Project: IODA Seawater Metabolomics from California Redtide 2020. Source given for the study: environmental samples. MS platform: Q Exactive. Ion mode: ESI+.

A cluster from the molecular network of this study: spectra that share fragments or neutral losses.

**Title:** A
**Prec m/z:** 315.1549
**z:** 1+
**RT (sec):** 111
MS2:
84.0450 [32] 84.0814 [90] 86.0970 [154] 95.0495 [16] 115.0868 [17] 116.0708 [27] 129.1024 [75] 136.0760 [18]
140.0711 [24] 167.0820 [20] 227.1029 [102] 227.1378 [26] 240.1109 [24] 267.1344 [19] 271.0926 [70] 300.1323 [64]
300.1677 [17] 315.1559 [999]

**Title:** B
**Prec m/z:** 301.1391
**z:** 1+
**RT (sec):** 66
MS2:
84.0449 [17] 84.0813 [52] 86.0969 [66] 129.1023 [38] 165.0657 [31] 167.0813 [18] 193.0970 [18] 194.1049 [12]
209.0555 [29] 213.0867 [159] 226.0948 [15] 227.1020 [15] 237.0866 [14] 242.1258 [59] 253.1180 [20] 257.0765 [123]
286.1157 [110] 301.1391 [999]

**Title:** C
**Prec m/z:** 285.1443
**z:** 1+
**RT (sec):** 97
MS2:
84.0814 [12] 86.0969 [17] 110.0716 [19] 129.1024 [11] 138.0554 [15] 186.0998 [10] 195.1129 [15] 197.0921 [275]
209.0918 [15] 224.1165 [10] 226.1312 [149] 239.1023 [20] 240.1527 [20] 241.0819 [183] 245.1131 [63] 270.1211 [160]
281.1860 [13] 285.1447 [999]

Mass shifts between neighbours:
B = C +O (15.9948)
A = B +CH2 (14.0158)

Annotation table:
C: Tentative: Palythene (C13H20N2O5, [M+H]+), CC=CNC1=C(OC)C(=NCC(=O)O)CC(O)(CO)C1, or a close isomer. The spectrum does not separate it from CCC=NC1=C(OC)C(=NCC(=O)O)CC(O)(CO)C1. Compound class: Organic acids and derivatives / Carboxylic acids and derivatives.
B: Likely formula C13H20N2O6 ([M+H]+, ion C13H21N2O6+). (p = 0.96)
A: Best formula C14H22N2O6 as [M+H]+; not identified further.
